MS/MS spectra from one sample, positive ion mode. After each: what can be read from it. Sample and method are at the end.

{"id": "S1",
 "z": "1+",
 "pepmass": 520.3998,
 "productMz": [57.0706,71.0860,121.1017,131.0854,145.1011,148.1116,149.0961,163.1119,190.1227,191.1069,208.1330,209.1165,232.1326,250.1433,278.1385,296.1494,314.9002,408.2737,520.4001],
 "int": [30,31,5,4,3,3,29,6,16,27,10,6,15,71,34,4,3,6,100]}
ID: Tentative composition C31H54NO5+. (p = 0.53). Elutes at 9.5 min.
Assigned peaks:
520.4001: precursor
408.2737: C23H38NO5+
296.1494: C15H22NO5+
278.1385: C15H20NO4+
250.1433: C14H20NO3+
232.1326: C14H18NO2+
208.1330: C12H18NO2+
191.1069: C12H15O2+
190.1227: C12H16NO+
163.1119: C11H15O+
149.0961: C10H13O+
131.0854: C10H11+
121.1017: C9H13+
71.0860: C5H11+
57.0706: C4H9+

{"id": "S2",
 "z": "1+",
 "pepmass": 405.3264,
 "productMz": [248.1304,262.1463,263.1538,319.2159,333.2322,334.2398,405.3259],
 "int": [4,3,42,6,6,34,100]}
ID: Tentative composition C28H41N2+. (p = 0.57). Elutes at 9.8 min.
Assigned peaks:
405.3259: precursor
334.2398: C23H30N2+•
333.2322: C23H29N2+ (loss of C5H12)
319.2159: C22H27N2+ (loss of C6H14)
263.1538: C18H19N2+

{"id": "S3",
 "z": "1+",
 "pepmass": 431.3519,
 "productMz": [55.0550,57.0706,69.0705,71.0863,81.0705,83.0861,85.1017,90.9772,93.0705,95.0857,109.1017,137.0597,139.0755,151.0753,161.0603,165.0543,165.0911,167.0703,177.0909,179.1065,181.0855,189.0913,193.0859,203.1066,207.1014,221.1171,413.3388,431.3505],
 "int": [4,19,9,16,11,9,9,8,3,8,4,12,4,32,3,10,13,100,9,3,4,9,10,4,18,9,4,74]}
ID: Ion formula C28H47O3+; adduct and structure open. Likely class: Prenol lipids. (p = 0.99). Elutes at 10.0 min.
Assigned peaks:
431.3505: precursor
221.1171: C13H17O3+
207.1014: C12H15O3+
203.1066: C13H15O2+
193.0859: C11H13O3+
189.0913: C12H13O2+
181.0855: C10H13O3+
177.0909: C11H13O2+
167.0703: C9H11O3+
165.0911: C10H13O2+
165.0543: C9H9O3+
151.0753: C9H11O2+
137.0597: C8H9O2+
109.1017: C8H13+
95.0857: C7H11+
85.1017: C6H13+
83.0861: C6H11+
81.0705: C6H9+
71.0863: C5H11+
69.0705: C5H9+
57.0706: C4H9+

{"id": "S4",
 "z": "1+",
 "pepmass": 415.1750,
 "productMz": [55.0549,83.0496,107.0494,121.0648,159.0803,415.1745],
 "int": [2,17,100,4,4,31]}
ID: Level 4: C23H27O7+. Elutes at 9.5 min.
Assigned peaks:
415.1745: precursor
159.0803: C11H11O+
107.0494: C7H7O+
83.0496: C5H7O+

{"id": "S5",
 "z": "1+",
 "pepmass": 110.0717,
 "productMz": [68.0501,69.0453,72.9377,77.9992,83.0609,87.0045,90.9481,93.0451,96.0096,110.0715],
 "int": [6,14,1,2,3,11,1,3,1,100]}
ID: Ion formula C5H8N3+; adduct and structure open. (p = 1.00). Elutes at 9.4 min.
Assigned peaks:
110.0715: precursor
93.0451: C5H5N2+ (loss of NH3)
83.0609: C4H7N2+ (loss of HCN)
69.0453: C3H5N2+ (loss of C2H3N)
68.0501: C4H6N+ (loss of CH2N2)

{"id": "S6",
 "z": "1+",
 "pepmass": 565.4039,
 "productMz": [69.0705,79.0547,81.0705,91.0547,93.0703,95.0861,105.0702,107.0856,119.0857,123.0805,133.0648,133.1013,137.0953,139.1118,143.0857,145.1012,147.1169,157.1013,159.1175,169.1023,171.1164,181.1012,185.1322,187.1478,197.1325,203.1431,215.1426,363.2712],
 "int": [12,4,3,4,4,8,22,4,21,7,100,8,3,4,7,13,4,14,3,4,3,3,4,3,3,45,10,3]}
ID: Level 2: Canthaxanthin (Euglenanone) | C40H52O2 | [M+H]+ | CC(C=CC=C(C)C=CC1=C(C)C(=O)CCC1(C)C)=CC=CC=C(C)C=CC=C(C)C=CC1=C(C)C(=O)CCC1(C)C Stereochemistry is not determined. Compound class: Lipids and lipid-like molecules / Prenol lipids. Elutes at 9.6 min.
Assigned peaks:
215.1426: C15H19O+
203.1431: C14H19O+ (piece *C=C(C)C=CC1=C(C)C(=O)CCC1(C)C)
197.1325: C15H17+
187.1478: C14H19+
185.1322: C14H17+
171.1164: C13H15+
169.1023: C13H13+
159.1175: C12H15+
157.1013: C12H13+
147.1169: C11H15+
145.1012: C11H13+
143.0857: C11H11+
139.1118: C9H15O+ (piece *C1=C(C)C(=O)CCC1(C)C)
133.1013: C10H13+
133.0648: C9H9O+
123.0805: C8H11O+
119.0857: C9H11+
107.0856: C8H11+
105.0702: C8H9+
95.0861: C7H11+
93.0703: C7H9+
81.0705: C6H9+
69.0705: C5H9+

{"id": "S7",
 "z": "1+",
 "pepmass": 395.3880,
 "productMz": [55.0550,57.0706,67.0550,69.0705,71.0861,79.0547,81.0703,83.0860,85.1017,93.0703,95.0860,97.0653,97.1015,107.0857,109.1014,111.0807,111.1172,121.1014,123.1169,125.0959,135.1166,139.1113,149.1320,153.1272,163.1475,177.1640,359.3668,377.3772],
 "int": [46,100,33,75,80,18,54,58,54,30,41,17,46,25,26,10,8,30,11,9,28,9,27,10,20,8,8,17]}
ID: Level 3: related to FA 22:1, with +C4H8 (+56.0626 Da). (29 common, 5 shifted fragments) That gives C26H50O2 ([M+H]+). Probably C4H8 more (longer chain); the site is not known. Elutes at 9.4 min.
Assigned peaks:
377.3772: C26H49O+ (loss of H2O)
359.3668: C26H47+ (loss of 2 H2O)
177.1640: C13H21+
163.1475: C12H19+
153.1272: C10H17O+
149.1320: C11H17+
139.1113: C9H15O+
135.1166: C10H15+
125.0959: C8H13O+
123.1169: C9H15+
121.1014: C9H13+
111.1172: C8H15+
111.0807: C7H11O+
109.1014: C8H13+
107.0857: C8H11+
97.1015: C7H13+
97.0653: C6H9O+
95.0860: C7H11+
93.0703: C7H9+
85.1017: C6H13+
83.0860: C6H11+
81.0703: C6H9+
79.0547: C6H7+
71.0861: C5H11+
69.0705: C5H9+
67.0550: C5H7+
57.0706: C4H9+
55.0550: C4H7+

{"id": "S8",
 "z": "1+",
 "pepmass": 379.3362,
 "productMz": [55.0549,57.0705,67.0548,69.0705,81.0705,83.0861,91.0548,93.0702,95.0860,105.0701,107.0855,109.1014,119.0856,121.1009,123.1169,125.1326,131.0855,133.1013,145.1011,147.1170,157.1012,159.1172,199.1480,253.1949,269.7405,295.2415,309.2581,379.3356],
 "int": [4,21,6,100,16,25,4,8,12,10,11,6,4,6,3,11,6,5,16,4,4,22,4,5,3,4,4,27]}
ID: Ion formula C28H43+; adduct and structure open. Likely class: Steroids and steroid derivatives. (p = 1.00). Elutes at 10.0 min.
Assigned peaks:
379.3356: precursor
309.2581: C23H33+ (loss of C5H10)
295.2415: C22H31+ (loss of C6H12)
253.1949: C19H25+
159.1172: C12H15+
157.1012: C12H13+
145.1011: C11H13+
133.1013: C10H13+
131.0855: C10H11+
125.1326: C9H17+
121.1009: C9H13+
109.1014: C8H13+
107.0855: C8H11+
105.0701: C8H9+
95.0860: C7H11+
93.0702: C7H9+
91.0548: C7H7+
83.0861: C6H11+
81.0705: C6H9+
69.0705: C5H9+
67.0548: C5H7+
57.0705: C4H9+
55.0549: C4H7+
Candidates, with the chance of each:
Ergosterol, CC(C)C(C)C=CC(C)C1CCC2C3=CC=C4CC(O)CCC4(C)C3CCC21C as [M+H-H2O]+: 26%
CC(C)C(C)C=CC(C)C1CCC2C3C(O)C=C4CC(O)CCC4(C)C3CCC12C as [M+H-2H2O]+: 8%
CC1=C(C=CC2=CCCC3(C)C2CCC3C(C)C=CC(C)C(C)C)CC(O)CC1 as [M+H-H2O]+: 4%
ergosta-7,22-diene-3beta,6beta-diol, CC(C)C(C)C=CC(C)C1CCC2C3=CC(O)C4CC(O)CCC4(C)C3CCC21C as [M+H-2H2O]+: 3%
none of these: 59%

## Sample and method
Mass spectrometer: Q Exactive Plus
Study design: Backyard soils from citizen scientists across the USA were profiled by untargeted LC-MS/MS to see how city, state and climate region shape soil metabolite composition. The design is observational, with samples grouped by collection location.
Sample metadata: setting: city: Oklahoma City; state: OK; material: backyard soil; extract: methanol/dichloromethane/ethyl acetate/acetonitrile 1:1:1:1; method: C18 reverse phase, positive mode, Q Exactive Plus
Data set: Universtiy of Oklahoma USA soils 2019
MassIVE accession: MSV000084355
